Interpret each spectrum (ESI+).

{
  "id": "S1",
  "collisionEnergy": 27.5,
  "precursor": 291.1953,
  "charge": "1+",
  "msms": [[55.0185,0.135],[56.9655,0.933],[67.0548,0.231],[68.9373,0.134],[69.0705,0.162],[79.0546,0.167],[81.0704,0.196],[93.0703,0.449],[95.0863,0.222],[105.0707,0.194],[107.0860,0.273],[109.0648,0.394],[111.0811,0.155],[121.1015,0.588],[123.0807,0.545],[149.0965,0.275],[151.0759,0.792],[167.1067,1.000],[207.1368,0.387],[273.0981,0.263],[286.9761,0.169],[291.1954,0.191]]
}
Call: Composition C18H27O3+; not identified further.
Peak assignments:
55.0185 C3H3O+
67.0548 C5H7+
69.0705 C5H9+
79.0546 C6H7+
81.0704 C6H9+
93.0703 C7H9+
95.0863 C7H11+
105.0707 C8H9+
107.0860 C8H11+
109.0648 C7H9O+
111.0811 C7H11O+
121.1015 C9H13+
123.0807 C8H11O+
149.0965 C10H13O+
151.0759 C9H11O2+
167.1067 C10H15O2+
291.1954 precursor

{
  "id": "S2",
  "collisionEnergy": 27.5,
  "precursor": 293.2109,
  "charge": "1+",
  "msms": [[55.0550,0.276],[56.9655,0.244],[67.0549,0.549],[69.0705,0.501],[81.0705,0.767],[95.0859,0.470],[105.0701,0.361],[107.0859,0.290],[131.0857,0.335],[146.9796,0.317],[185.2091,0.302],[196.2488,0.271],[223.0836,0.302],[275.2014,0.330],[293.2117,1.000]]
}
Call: Composition C18H29O3+; not identified further.
Peak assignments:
55.0550 C4H7+
67.0549 C5H7+
69.0705 C5H9+
81.0705 C6H9+
95.0859 C7H11+
105.0701 C8H9+
107.0859 C8H11+
131.0857 C10H11+
275.2014 C18H27O2+
293.2117 precursor

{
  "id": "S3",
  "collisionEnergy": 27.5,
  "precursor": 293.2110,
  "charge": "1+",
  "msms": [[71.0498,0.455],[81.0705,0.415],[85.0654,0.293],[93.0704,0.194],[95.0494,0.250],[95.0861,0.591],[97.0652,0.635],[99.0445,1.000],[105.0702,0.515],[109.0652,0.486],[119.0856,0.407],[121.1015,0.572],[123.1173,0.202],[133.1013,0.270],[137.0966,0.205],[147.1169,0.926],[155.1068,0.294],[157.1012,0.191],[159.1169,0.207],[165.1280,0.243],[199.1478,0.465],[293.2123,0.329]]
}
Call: Likely formula C18H28O3 ([M+H]+, ion C18H29O3+).
Peak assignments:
71.0498 C4H7O+
81.0705 C6H9+
85.0654 C5H9O+
93.0704 C7H9+
95.0494 C6H7O+
95.0861 C7H11+
97.0652 C6H9O+
99.0445 C5H7O2+
105.0702 C8H9+
109.0652 C7H9O+
119.0856 C9H11+
121.1015 C9H13+
123.1173 C9H15+
133.1013 C10H13+
137.0966 C9H13O+
147.1169 C11H15+
155.1068 C9H15O2+
157.1012 C12H13+
159.1169 C12H15+
165.1280 C11H17O+
199.1478 C15H19+
293.2123 precursor

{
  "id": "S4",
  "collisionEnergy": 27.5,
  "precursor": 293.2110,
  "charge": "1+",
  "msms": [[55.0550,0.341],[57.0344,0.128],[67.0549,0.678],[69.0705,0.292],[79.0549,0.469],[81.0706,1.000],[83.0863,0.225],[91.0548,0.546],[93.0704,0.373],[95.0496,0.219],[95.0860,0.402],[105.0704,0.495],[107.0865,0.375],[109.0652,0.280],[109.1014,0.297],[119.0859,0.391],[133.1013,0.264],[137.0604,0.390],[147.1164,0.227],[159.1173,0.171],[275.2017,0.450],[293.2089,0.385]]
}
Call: Composition C18H29O3+; not identified further.
Peak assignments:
55.0550 C4H7+
57.0344 C3H5O+
67.0549 C5H7+
69.0705 C5H9+
79.0549 C6H7+
81.0706 C6H9+
83.0863 C6H11+
91.0548 C7H7+
93.0704 C7H9+
95.0496 C6H7O+
95.0860 C7H11+
105.0704 C8H9+
107.0865 C8H11+
109.0652 C7H9O+
109.1014 C8H13+
119.0859 C9H11+
133.1013 C10H13+
137.0604 C8H9O2+
147.1164 C11H15+
159.1173 C12H15+
275.2017 C18H27O2+
293.2089 precursor

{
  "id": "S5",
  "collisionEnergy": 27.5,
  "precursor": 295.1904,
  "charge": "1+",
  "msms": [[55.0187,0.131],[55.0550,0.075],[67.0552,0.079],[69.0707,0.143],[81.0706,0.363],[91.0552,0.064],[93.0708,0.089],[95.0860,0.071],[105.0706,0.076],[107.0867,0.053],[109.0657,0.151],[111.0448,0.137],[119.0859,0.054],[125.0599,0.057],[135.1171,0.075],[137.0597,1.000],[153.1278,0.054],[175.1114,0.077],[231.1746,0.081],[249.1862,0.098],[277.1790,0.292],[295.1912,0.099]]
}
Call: Likely formula C17H26O4 ([M+H]+, ion C17H27O4+).
Peak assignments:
55.0187 C3H3O+
55.0550 C4H7+
67.0552 C5H7+
69.0707 C5H9+
81.0706 C6H9+
91.0552 C7H7+
93.0708 C7H9+
95.0860 C7H11+
105.0706 C8H9+
107.0867 C8H11+
109.0657 C7H9O+
111.0448 C6H7O2+
119.0859 C9H11+
125.0599 C7H9O2+
135.1171 C10H15+
137.0597 C8H9O2+
153.1278 C10H17O+
175.1114 C12H15O+
231.1746 C16H23O+
249.1862 C16H25O2+
295.1912 precursor

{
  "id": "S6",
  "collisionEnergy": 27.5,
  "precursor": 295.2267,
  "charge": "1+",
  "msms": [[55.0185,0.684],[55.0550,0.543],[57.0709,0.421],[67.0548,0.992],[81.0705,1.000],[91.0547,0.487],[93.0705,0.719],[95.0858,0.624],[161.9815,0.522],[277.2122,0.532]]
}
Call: Composition C18H31O3+; not identified further. Class: Fatty Acyls.
Peak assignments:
55.0185 C3H3O+
55.0550 C4H7+
57.0709 C4H9+
67.0548 C5H7+
81.0705 C6H9+
91.0547 C7H7+
93.0705 C7H9+
95.0858 C7H11+

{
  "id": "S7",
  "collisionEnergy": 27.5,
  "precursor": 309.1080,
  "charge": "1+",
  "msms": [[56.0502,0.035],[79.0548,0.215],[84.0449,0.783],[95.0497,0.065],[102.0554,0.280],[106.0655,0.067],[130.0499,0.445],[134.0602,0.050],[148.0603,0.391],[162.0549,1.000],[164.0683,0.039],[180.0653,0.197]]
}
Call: Likely formula C14H16N2O6 ([M+H]+, ion C14H17N2O6+).
Structure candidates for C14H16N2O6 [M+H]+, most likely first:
2-[(2-benzamidoacetyl)amino]pentanedioic acid, O=C(O)CCC(NC(=O)CNC(=O)c1ccccc1)C(=O)O (in silico), p=0.12
2-[(4-acetamidobenzoyl)amino]pentanedioic acid, CC(=O)Nc1ccc(C(=O)NC(CCC(=O)O)C(=O)O)cc1, p=0.07
other, p=0.81
Peak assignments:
79.0548 C6H7+
84.0449 C4H6NO+
95.0497 C6H7O+
102.0554 C4H8NO2+
106.0655 C7H8N+
130.0499 C5H8NO3+
134.0602 C8H8NO+
148.0603 C5H10NO4+
162.0549 C9H8NO2+
180.0653 C9H10NO3+

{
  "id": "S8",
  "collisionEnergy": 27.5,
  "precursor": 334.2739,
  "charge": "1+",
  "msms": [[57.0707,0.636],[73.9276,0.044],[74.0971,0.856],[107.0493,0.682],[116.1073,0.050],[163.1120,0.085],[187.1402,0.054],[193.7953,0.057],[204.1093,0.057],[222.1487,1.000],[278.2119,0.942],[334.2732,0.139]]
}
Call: Likely formula C21H35NO2 ([M+H]+, ion C21H36NO2+). Class: Benzene and substituted derivatives.
Structure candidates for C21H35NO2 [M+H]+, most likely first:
CCN(CC)C(=O)CCc1cc(C(C)(C)C)c(O)c(C(C)(C)C)c1 (in silico), p=0.07
N-butyl-3-(3,5-ditert-butyl-4-hydroxyphenyl)propanamide, CCCCNC(=O)CCc1cc(C(C)(C)C)c(O)c(C(C)(C)C)c1, p=0.05
other, p=0.88
Peak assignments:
57.0707 C4H9+
74.0971 C4H12N+
107.0493 C7H7O+
116.1073 C6H14NO+
163.1120 C11H15O+
222.1487 C13H20NO2+
278.2119 C17H28NO2+
334.2732 precursor

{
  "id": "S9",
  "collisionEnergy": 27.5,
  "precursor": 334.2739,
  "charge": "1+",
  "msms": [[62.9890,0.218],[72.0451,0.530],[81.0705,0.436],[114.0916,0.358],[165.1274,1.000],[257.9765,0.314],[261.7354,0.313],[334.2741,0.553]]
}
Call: Composition C21H36NO2+; not identified further.
Structure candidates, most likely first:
CC(=CCNC=O)CCC=C(C)CCCC(C)=CC(=O)CC(C)C as [M+H]+, p=0.14
dicamphorylmethane, CC12CCC(C(CC3C(=O)C4(C)CCC3C4(C)C)C1=O)C2(C)C as [M+NH4]+, p=0.04
other, p=0.82
Peak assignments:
72.0451 C3H6NO+
81.0705 C6H9+
114.0916 C6H12NO+
165.1274 C11H17O+
334.2741 precursor

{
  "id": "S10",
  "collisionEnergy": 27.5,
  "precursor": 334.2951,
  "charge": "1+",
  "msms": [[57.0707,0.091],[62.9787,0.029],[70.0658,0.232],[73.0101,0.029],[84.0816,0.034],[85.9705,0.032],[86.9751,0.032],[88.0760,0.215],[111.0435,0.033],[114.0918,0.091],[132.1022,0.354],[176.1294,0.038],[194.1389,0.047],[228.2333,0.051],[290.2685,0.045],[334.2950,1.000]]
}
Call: Likely formula C18H40NO4 ([M]+, ion C18H40NO4+).
Structure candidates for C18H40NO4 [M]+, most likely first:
CCCCCCCCCC[N+](CCO)(CCO)CCOCCO (in silico), p=0.18
other, p=0.82
Peak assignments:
57.0707 C4H9+
70.0658 C4H8N+
84.0816 C5H10N+
88.0760 C4H10NO+
111.0435 C6H7O2+
114.0918 C6H12NO+
132.1022 C6H14NO2+
176.1294 C8H18NO3+
194.1389 C8H20NO4+
228.2333 C14H30NO+
334.2950 precursor

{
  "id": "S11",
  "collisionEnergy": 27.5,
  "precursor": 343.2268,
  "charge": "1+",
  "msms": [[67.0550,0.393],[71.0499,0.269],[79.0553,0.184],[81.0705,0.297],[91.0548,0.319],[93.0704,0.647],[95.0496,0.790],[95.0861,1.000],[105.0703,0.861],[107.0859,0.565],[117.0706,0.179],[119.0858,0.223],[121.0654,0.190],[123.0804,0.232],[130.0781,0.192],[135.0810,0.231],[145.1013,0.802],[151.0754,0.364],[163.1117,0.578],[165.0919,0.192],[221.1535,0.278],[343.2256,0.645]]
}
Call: Composition C22H31O3+; not identified further.
Peak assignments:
67.0550 C5H7+
71.0499 C4H7O+
79.0553 C6H7+
81.0705 C6H9+
91.0548 C7H7+
93.0704 C7H9+
95.0496 C6H7O+
95.0861 C7H11+
105.0703 C8H9+
107.0859 C8H11+
117.0706 C9H9+
119.0858 C9H11+
121.0654 C8H9O+
123.0804 C8H11O+
130.0781 C10H10+•
135.0810 C9H11O+
145.1013 C11H13+
151.0754 C9H11O2+
163.1117 C11H15O+
165.0919 C10H13O2+
221.1535 C14H21O2+
343.2256 precursor

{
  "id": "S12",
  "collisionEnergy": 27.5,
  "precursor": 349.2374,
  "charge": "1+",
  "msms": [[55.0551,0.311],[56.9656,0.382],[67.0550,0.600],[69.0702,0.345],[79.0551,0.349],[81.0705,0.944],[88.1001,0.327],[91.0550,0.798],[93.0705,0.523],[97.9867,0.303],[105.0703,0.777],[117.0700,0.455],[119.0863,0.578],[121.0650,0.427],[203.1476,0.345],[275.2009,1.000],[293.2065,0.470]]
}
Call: Composition C21H33O4+; not identified further. Class: Fatty Acyls.
Structure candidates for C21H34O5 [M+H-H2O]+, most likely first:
Arbaprostil, CCCCCC(C)(O)C=CC1C(O)CC(=O)C1CC=CCCCC(=O)O, p=0.21
Prostaglandin E2 methyl ester, CCCCCC(O)C=CC1C(O)CC(=O)C1CC=CCCCC(=O)OC, p=0.03
other, p=0.76
Peak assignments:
55.0551 C4H7+
67.0550 C5H7+
69.0702 C5H9+
79.0551 C6H7+
81.0705 C6H9+
91.0550 C7H7+
93.0705 C7H9+
105.0703 C8H9+
117.0700 C9H9+
119.0863 C9H11+
121.0650 C8H9O+
275.2009 C18H27O2+

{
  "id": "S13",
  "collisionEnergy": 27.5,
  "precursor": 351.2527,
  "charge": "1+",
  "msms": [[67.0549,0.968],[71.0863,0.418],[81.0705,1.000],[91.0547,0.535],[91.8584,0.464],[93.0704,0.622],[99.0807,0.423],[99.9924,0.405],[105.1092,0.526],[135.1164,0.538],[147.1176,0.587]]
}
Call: Composition C21H35O4+; not identified further.
Peak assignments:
67.0549 C5H7+
71.0863 C5H11+
81.0705 C6H9+
91.0547 C7H7+
93.0704 C7H9+
99.0807 C6H11O+
135.1164 C10H15+
147.1176 C11H15+

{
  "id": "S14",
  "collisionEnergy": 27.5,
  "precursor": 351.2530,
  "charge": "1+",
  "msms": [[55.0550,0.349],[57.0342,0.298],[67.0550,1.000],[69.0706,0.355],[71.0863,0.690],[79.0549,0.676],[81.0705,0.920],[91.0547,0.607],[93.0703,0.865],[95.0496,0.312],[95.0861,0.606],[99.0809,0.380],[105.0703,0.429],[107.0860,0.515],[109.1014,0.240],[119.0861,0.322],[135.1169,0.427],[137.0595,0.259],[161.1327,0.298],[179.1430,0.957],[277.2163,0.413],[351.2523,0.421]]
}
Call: Composition C21H35O4+; not identified further.
Peak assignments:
55.0550 C4H7+
57.0342 C3H5O+
67.0550 C5H7+
69.0706 C5H9+
71.0863 C5H11+
79.0549 C6H7+
81.0705 C6H9+
91.0547 C7H7+
93.0703 C7H9+
95.0496 C6H7O+
95.0861 C7H11+
99.0809 C6H11O+
105.0703 C8H9+
107.0860 C8H11+
109.1014 C8H13+
119.0861 C9H11+
135.1169 C10H15+
137.0595 C8H9O2+
161.1327 C12H17+
179.1430 C12H19O+
277.2163 C18H29O2+
351.2523 precursor

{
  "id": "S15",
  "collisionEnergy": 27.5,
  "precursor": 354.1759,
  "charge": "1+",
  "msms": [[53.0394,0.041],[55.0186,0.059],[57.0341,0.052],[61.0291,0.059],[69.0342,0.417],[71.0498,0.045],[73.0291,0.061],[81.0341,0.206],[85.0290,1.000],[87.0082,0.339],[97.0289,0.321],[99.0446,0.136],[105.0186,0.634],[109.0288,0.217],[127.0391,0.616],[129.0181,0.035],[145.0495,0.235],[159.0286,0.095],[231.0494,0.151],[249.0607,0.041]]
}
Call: Likely formula C14H24O9 ([M+NH4]+, ion C14H28NO9+). Class: Fatty Acyls.
Structure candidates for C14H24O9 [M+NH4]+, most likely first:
CC(C)CCOC1OC(COC(=O)CC(=O)O)C(O)C(O)C1O (in silico), p=0.07
CCCCCOC1OC(COC(=O)CC(=O)O)C(O)C(O)C1O (in silico), p=0.05
other, p=0.88
Peak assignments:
53.0394 C4H5+
55.0186 C3H3O+
57.0341 C3H5O+
61.0291 C2H5O2+
69.0342 C4H5O+
71.0498 C4H7O+
73.0291 C3H5O2+
81.0341 C5H5O+
85.0290 C4H5O2+
87.0082 C3H3O3+
97.0289 C5H5O2+
99.0446 C5H7O2+
105.0186 C3H5O4+
109.0288 C6H5O2+
127.0391 C6H7O3+
145.0495 C6H9O4+
159.0286 C6H7O5+

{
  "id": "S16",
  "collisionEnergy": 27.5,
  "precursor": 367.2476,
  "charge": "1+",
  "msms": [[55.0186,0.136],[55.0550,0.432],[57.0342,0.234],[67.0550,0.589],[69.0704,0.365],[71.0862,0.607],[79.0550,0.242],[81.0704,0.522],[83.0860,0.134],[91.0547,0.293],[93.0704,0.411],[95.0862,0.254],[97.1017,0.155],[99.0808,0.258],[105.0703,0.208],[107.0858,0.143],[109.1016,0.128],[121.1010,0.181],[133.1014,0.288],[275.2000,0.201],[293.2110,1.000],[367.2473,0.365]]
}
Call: Composition C21H35O5+; not identified further.
Peak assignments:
55.0186 C3H3O+
55.0550 C4H7+
57.0342 C3H5O+
67.0550 C5H7+
69.0704 C5H9+
71.0862 C5H11+
79.0550 C6H7+
81.0704 C6H9+
83.0860 C6H11+
91.0547 C7H7+
93.0704 C7H9+
95.0862 C7H11+
97.1017 C7H13+
99.0808 C6H11O+
105.0703 C8H9+
107.0858 C8H11+
109.1016 C8H13+
121.1010 C9H13+
133.1014 C10H13+
293.2110 C18H29O3+
367.2473 precursor

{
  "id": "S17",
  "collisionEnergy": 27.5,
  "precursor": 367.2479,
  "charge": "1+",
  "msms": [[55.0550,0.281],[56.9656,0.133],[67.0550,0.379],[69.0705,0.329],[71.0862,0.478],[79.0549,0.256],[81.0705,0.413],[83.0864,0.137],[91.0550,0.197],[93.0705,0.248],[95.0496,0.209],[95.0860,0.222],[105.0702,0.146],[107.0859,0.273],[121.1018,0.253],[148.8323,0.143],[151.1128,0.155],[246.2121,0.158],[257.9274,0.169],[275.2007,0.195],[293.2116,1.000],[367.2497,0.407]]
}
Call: Composition C21H35O5+; not identified further.
Peak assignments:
55.0550 C4H7+
67.0550 C5H7+
69.0705 C5H9+
71.0862 C5H11+
79.0549 C6H7+
81.0705 C6H9+
83.0864 C6H11+
91.0550 C7H7+
93.0705 C7H9+
95.0496 C6H7O+
95.0860 C7H11+
105.0702 C8H9+
107.0859 C8H11+
121.1018 C9H13+
151.1128 C10H15O+
275.2007 C18H27O2+
293.2116 C18H29O3+
367.2497 precursor

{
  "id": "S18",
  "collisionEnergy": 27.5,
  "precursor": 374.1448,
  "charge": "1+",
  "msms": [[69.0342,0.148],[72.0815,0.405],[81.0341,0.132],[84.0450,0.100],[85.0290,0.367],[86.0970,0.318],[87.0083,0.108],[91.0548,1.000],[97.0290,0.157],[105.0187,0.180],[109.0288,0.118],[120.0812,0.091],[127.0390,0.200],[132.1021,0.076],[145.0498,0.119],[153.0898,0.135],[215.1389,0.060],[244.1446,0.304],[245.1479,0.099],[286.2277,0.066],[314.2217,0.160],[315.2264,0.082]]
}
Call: Composition C16H24NO9+; not identified further.
Peak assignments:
69.0342 C4H5O+
81.0341 C5H5O+
85.0290 C4H5O2+
87.0083 C3H3O3+
91.0548 C7H7+
97.0290 C5H5O2+
105.0187 C3H5O4+
109.0288 C6H5O2+
127.0390 C6H7O3+
145.0498 C6H9O4+

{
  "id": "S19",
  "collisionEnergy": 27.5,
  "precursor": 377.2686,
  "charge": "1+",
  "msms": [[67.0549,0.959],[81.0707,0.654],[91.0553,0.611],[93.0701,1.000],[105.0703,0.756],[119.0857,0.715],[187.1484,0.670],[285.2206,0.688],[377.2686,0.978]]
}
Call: Composition C23H37O4+; not identified further.
Peak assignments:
67.0549 C5H7+
81.0707 C6H9+
91.0553 C7H7+
93.0701 C7H9+
105.0703 C8H9+
119.0857 C9H11+
187.1484 C14H19+
377.2686 precursor

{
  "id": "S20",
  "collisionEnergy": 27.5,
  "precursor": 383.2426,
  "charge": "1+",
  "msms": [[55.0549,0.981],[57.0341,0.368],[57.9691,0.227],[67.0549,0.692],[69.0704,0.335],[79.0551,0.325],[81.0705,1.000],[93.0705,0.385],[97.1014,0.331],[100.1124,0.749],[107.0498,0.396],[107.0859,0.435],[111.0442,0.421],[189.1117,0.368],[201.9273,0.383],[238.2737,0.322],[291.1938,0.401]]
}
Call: Composition C21H35O6+; not identified further.
Peak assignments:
55.0549 C4H7+
57.0341 C3H5O+
67.0549 C5H7+
69.0704 C5H9+
79.0551 C6H7+
81.0705 C6H9+
93.0705 C7H9+
97.1014 C7H13+
107.0498 C7H7O+
107.0859 C8H11+
111.0442 C6H7O2+
189.1117 C9H17O4+

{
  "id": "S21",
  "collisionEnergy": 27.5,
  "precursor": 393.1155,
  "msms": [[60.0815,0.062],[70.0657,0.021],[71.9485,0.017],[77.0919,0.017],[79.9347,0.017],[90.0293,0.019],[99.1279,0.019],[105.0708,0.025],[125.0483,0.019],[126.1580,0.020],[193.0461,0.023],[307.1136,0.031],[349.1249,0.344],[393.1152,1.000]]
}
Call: No annotation.

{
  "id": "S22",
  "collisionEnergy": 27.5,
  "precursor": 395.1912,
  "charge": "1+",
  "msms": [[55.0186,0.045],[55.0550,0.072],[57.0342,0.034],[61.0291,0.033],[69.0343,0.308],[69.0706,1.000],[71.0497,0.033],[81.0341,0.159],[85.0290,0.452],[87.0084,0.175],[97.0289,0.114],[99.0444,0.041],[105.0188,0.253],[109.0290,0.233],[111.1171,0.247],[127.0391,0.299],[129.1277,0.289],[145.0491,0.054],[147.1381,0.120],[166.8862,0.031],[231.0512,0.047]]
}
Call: Likely formula C17H30O10 ([M+H]+, ion C17H31O10+).
Peak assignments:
55.0186 C3H3O+
55.0550 C4H7+
69.0343 C4H5O+
69.0706 C5H9+
81.0341 C5H5O+
85.0290 C4H5O2+
87.0084 C3H3O3+
97.0289 C5H5O2+
99.0444 C5H7O2+
105.0188 C3H5O4+
109.0290 C6H5O2+
111.1171 C8H15+
127.0391 C6H7O3+
129.1277 C8H17O+
145.0491 C6H9O4+
147.1381 C8H19O2+

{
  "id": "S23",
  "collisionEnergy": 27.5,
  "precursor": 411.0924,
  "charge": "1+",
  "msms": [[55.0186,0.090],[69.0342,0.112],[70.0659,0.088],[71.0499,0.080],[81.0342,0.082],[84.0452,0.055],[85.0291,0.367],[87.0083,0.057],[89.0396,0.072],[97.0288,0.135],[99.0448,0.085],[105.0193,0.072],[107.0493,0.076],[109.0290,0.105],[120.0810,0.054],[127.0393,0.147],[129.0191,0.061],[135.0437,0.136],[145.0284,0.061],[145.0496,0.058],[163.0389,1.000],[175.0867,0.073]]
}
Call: Composition C18H19O11+; not identified further.
Peak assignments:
55.0186 C3H3O+
69.0342 C4H5O+
71.0499 C4H7O+
81.0342 C5H5O+
85.0291 C4H5O2+
87.0083 C3H3O3+
89.0396 C7H5+
97.0288 C5H5O2+
99.0448 C5H7O2+
105.0193 C3H5O4+
107.0493 C7H7O+
109.0290 C6H5O2+
127.0393 C6H7O3+
129.0191 C5H5O4+
135.0437 C8H7O2+
145.0284 C9H5O2+
145.0496 C6H9O4+
163.0389 C9H7O3+

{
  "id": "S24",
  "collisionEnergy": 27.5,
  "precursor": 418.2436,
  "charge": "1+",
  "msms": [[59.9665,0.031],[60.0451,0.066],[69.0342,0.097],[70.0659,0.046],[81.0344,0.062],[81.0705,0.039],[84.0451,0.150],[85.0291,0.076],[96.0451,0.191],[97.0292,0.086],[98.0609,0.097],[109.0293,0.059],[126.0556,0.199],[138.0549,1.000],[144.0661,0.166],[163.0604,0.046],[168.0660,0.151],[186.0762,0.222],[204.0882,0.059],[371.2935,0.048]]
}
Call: Composition C20H36NO8+; not identified further.
Peak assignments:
60.0451 C2H6NO+
69.0342 C4H5O+
70.0659 C4H8N+
81.0344 C5H5O+
84.0451 C4H6NO+
85.0291 C4H5O2+
96.0451 C5H6NO+
97.0292 C5H5O2+
98.0609 C5H8NO+
109.0293 C6H5O2+
126.0556 C6H8NO2+
138.0549 C7H8NO2+
144.0661 C6H10NO3+
163.0604 C6H11O5+
168.0660 C8H10NO3+
186.0762 C8H12NO4+

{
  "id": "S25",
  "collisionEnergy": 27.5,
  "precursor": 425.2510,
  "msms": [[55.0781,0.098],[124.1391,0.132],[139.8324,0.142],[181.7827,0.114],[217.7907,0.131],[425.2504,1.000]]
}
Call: No annotation.

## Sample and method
Organism listed for the study: Physcomitrium patens
Instrument: Q Exactive
Title: Reference metabolome of Physcomitrium patens, several tissues, redundant spectra removed
